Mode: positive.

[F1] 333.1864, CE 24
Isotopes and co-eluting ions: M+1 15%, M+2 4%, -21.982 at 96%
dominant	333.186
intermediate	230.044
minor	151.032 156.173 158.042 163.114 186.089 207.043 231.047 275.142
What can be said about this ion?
No confident match or formula. Eluted at 5.4 min.

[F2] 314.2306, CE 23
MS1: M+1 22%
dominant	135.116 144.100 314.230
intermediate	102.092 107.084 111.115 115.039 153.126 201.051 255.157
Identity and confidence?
Composition C17H32NO4+; not identified further. Eluted at 5.7 min.
Assigned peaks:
- 107.084 C8H11+
- 135.116 C10H15+ loss of C7H17NO4
- 144.100 C7H14NO2+ loss of C10H18O2
- 153.126 C10H17O+ loss of C7H15NO3
- 255.157 C14H23O4+ loss of C3H9N
- 314.230 C17H32NO4+ (precursor)

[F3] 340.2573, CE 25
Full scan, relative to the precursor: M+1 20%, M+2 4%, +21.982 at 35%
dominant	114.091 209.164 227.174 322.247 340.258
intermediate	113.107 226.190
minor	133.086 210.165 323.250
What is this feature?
C18H34N3O3+; most likely C18H33N3O3 as [M+H]+. No structure assigned. Likely class: Lactams. Eluted at 5.5 min.
Candidates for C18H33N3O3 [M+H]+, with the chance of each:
- O=C1CCCCCNC(=O)CCCCCNC(=O)CCCCCN1, p=0.57
- none of these, p=0.43
Assigned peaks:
- 113.107 C6H13N2+
- 114.091 C6H12NO+
- 209.164 C12H21N2O+ loss of C6H13NO2
- 226.190 C12H24N3O+ loss of C6H10O2
- 227.174 C12H23N2O2+ loss of C6H11NO
- 322.247 C18H32N3O2+ loss of H2O
- 340.258 C18H34N3O3+ (precursor)

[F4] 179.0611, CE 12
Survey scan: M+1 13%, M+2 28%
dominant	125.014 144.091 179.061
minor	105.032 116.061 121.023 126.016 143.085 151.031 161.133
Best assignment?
Composition C11H12Cl+; not identified further. May be an in-source fragment. Eluted at 5.6 min.
Assigned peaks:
- 125.014 C7H6Cl+ loss of C4H6
- 143.085 C11H11+ loss of HCl
- 151.031 C9H8Cl+ loss of C2H4
- 179.061 C11H12Cl+ (precursor)

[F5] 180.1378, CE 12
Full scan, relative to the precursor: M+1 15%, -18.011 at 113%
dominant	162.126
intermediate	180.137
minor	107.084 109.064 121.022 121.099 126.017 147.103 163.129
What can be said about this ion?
Composition C11H18NO+; not identified further. Eluted at 5.8 min.
Assigned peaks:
- 109.064 C7H9O+ loss of C4H9N
- 162.126 C11H16N+ loss of H2O
- 180.137 C11H18NO+ (precursor)

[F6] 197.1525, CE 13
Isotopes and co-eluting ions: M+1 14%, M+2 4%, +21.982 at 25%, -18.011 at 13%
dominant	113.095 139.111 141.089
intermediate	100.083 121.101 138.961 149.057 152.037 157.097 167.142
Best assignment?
Composition C12H21O2+; not identified further. Eluted at 5.5 min.
Candidates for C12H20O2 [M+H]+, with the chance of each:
- C=CCOC(=O)CCC1CCCCC1, p=0.07
- 4-acetyl-3,3,5,5-tetramethylcyclohexan-1-one, CC(=O)C1C(C)(C)CC(=O)CC1(C)C, p=0.03
- none of these, p=0.90
Assigned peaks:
- 113.095 C7H13O+ loss of C5H8O
- 121.101 C9H13+ loss of C3H8O2
- 139.111 C9H15O+ loss of C3H6O
- 141.089 C8H13O2+ loss of C4H8
- 167.142 C11H19O+ loss of CH2O

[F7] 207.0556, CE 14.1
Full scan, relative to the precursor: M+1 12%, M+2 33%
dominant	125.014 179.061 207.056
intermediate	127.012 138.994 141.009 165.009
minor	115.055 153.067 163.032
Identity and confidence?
Composition C12H12ClO+; not identified further. May be an in-source fragment. Eluted at 5.5 min.
Assigned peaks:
- 125.014 C7H6Cl+ loss of C5H6O
- 138.994 C7H4ClO+ loss of C5H8
- 141.009 C7H6ClO+ loss of C5H6
- 165.009 C9H6ClO+ loss of C3H6
- 179.061 C11H12Cl+ loss of CO
- 207.056 C12H12ClO+ (precursor)

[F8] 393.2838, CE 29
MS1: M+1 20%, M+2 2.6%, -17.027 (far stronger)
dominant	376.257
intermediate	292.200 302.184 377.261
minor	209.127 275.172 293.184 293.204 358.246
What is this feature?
C21H37N4O3+; most likely C21H33N3O3 as [M+NH4]+. No structure assigned. Likely class: Benzene and substituted derivatives. Eluted at 5.8 min.
Candidates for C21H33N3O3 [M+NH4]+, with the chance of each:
- CC(C)(C)C(=O)Nc1cc(NC(=O)C(C)(C)C)cc(NC(=O)C(C)(C)C)c1, p=0.55
- N-[3,5-bis(2-methylbutanoylamino)phenyl]-2-methylbutanamide, CCC(C)C(=O)Nc1cc(NC(=O)C(C)CC)cc(NC(=O)C(C)CC)c1, p=0.05
- none of these, p=0.40
Assigned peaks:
- 209.127 C11H17N2O2+ loss of C10H20N2O
- 292.200 C16H26N3O2+ loss of C5H11NO
- 293.184 C16H25N2O3+ loss of C5H12N2
- 302.184 C19H26O3+•
- 376.257 C21H34N3O3+ loss of NH3

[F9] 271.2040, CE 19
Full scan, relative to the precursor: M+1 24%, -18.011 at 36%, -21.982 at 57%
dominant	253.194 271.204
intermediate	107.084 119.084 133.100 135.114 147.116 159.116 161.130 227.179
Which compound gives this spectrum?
Composition C19H27O+; not identified further. Eluted at 5.7 min.
Assigned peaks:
- 119.084 C9H11+ loss of C10H16O
- 133.100 C10H13+ loss of C9H14O
- 147.116 C11H15+ loss of C8H12O
- 159.116 C12H15+ loss of C7H12O
- 227.179 C17H23+ loss of C2H4O
- 253.194 C19H25+ loss of H2O
- 271.204 C19H27O+ (precursor)

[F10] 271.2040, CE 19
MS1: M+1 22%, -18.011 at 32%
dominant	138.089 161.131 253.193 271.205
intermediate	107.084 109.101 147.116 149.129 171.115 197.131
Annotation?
Composition C19H27O+; not identified further. Eluted at 5.4 min.
Candidates, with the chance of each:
- CC12CCC3C(CCC4CC=CCC43C)C1C=CC2=O as [M+H]+, p=0.26
- Dehydroepiandrosterone, CC12CCC3C(CC=C4CC(O)CCC43C)C1CCC2=O as [M+H-H2O]+, p=0.14
- none of these, p=0.60
Assigned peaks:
- 107.084 C8H11+ loss of C11H16O
- 109.101 C8H13+ loss of C11H14O
- 147.116 C11H15+ loss of C8H12O
- 161.131 C12H17+ loss of C7H10O
- 171.115 C13H15+ loss of C6H12O
- 197.131 C15H17+ loss of C4H10O
- 253.193 C19H25+ loss of H2O
- 271.205 C19H27O+ (precursor)

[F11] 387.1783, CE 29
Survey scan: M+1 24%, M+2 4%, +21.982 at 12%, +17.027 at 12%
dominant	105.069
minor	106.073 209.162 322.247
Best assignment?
C22H27O6+; most likely C22H26O6 as [M+H]+. No structure assigned. Eluted at 5.5 min.
Candidates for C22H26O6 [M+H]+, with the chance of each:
- Cc1ccc(C2OC3COC(c4ccc(C)cc4)OC3C(C(O)CO)O2)cc1, p=0.51
- Cc1ccc(C2OCC(C3OC(c4ccc(C)cc4)OC3C(O)CO)O2)cc1, p=0.05
- Cc1ccc(C2OCC(C(O)C(O)C3COC(c4ccc(C)cc4)O3)O2)cc1, p=0.04
- none of these, p=0.40
Assigned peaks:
- 105.069 C8H9+

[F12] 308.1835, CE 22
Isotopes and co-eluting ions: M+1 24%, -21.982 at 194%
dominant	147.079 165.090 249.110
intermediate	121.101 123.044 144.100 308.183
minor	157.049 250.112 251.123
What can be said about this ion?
Composition C17H26NO4+; not identified further. Eluted at 5.5 min.
Assigned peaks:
- 121.101 C9H13+ loss of C8H13NO4
- 123.044 C7H7O2+ loss of C10H19NO2
- 147.079 C10H11O+ loss of C7H15NO3
- 157.049 C7H9O4+ loss of C10H17N
- 165.090 C10H13O2+ loss of C7H13NO2
- 249.110 C14H17O4+ loss of C3H9N
- 308.183 C17H26NO4+ (precursor)

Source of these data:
Species: Homo sapiens
Acquired on: Agilent 6550 QTOF
Material: follicular fluid
Method: RPLC positive mode
Sample: fertility status: Control; sample source: Follicular fluid
Study: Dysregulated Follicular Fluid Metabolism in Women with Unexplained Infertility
